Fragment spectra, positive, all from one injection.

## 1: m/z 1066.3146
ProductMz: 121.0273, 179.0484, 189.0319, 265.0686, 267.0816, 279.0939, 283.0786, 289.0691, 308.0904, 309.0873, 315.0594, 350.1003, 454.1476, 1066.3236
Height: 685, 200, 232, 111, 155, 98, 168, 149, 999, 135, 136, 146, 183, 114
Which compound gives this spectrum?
Not annotated. RT = 1.1 min

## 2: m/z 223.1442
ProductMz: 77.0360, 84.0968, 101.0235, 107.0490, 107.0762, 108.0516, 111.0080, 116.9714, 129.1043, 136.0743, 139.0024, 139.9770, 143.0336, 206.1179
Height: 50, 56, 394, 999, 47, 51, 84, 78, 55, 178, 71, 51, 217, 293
ion: -, -, -, C7H7O+, -, -, -, -, -, -, -, -, -, C12H16NO2+
Identity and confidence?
Composition C12H19N2O2+; not identified further. Confidence 1.00. RT = 1.1 min

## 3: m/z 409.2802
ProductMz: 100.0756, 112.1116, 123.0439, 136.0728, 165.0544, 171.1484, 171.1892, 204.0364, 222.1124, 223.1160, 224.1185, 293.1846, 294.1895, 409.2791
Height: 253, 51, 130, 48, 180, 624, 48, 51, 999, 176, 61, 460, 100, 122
ion: C5H10NO+, C7H14N+, C7H7O2+, -, C9H9O3+, C9H19N2O+, -, -, C12H16NO3+, -, -, C16H25N2O3+, -, C21H37N4O4+ precursor
What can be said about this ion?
Likely formula C21H36N4O4 ([M+H]+, ion C21H37N4O4+). Likely class: Phenols. Confidence 0.94. RT = 1.2 min.
Candidates for C21H36N4O4 [M+H]+, with the chance of each: CC(=O)NCCCNCCCCNCCCNC(=O)CCc1ccc(O)c(O)c1 (in silico) (0.20) | CC(=O)NCCCNCCCCN(CCCN)C(=O)CCc1ccc(O)c(O)c1 (in silico) (0.03) | none of these (0.77)

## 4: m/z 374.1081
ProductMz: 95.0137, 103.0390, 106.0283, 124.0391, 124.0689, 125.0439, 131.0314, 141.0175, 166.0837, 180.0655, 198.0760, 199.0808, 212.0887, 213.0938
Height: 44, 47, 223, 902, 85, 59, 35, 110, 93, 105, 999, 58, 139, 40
ion: -, C4H7O3+, C6H4NO+, C6H6NO2+, -, -, -, C6H5O4+, -, C9H10NO3+, C9H12NO4+, -, -, -
What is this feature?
Likely formula C15H19NO10 ([M+H]+, ion C15H20NO10+). Likely class: Organooxygen compounds. Confidence 0.93. RT = 1.6 min.
Candidates for C15H19NO10 [M+H]+, with the chance of each: O=C(OCC(O)COC1OC(C(=O)O)C(O)C(O)C1O)c1cccnc1 (in silico) (0.15) | O=C(OCC(CO)OC1OC(C(=O)O)C(O)C(O)C1O)c1cccnc1 (in silico) (0.06) | none of these (0.79)

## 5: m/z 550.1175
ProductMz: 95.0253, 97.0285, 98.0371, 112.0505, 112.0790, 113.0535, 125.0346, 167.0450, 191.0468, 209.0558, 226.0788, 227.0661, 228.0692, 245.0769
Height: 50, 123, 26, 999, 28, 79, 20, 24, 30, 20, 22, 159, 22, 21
ion: -, C5H5O2+, -, C4H6N3O+, -, -, -, -, -, -, -, C9H11N2O5+, -, -
What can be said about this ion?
Composition C18H25N5O13P+; not identified further. Likely class: Pyrimidine nucleotides. Confidence 0.99. RT = 1.7 min

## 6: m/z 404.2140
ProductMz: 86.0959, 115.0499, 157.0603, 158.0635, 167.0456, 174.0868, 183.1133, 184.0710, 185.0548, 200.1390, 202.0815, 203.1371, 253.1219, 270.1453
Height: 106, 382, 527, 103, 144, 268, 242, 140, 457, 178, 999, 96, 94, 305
ion: C5H12N+, C4H7N2O2+, C6H9N2O3+, -, C7H7N2O3+, C6H12N3O3+, C9H15N2O2+, C7H10N3O3+, C7H9N2O4+, C9H18N3O2+, C7H12N3O4+, -, -, C12H20N3O4+
Annotation?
Likely formula C16H29N5O7 ([M+H]+, ion C16H30N5O7+). Confidence 0.98. RT = 1.8 min.
Candidates for C16H29N5O7 [M+H]+, with the chance of each: CC(C)CC(NC(=O)C(CC(N)=O)NC(=O)C(N)CO)C(=O)NC(C)C(=O)O (in silico) (0.12) | CCC(C)C(NC(=O)C(CC(N)=O)NC(=O)C(N)CO)C(=O)NC(C)C(=O)O (in silico) (0.04) | none of these (0.84)

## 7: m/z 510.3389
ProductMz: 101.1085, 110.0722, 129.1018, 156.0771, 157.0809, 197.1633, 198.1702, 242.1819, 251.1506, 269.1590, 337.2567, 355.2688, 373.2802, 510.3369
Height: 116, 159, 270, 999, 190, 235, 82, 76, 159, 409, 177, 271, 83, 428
ion: -, -, -, C6H10N3O2+, -, -, C9H20N5+, -, C12H19N4O2+, -, -, C18H35N4O3+, C18H37N4O4+, C24H44N7O5+ precursor
What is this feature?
Likely formula C24H43N7O5 ([M+H]+, ion C24H44N7O5+). Likely class: Polypeptides. Confidence 0.96. RT = 1.8 min

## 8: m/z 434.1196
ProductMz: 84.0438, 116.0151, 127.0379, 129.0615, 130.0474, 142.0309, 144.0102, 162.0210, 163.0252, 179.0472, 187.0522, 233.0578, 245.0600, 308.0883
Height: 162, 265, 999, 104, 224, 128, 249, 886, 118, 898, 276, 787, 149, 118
ion: C4H6NO+, -, C6H7O3+, -, -, C6H8NOS+, C5H6NO2S+, -, -, -, -, -, -, C13H14N3O6+
Identity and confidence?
Likely formula C16H23N3O9S ([M+H]+, ion C16H24N3O9S+). Likely class: Carboxylic acids and derivatives. Confidence 0.96. RT = 1.9 min

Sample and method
Organism or sample type: Solanum tuberosum
Instrument: maXis Impact
Sample metadata: flesh color: Red; method: C18 reversed-phase, positive polarity, maXis Impact; treatment: Steamed; strain: Mountain Rose; material: potato tuber
Title: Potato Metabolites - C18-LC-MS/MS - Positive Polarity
Tags: Potato metabolites
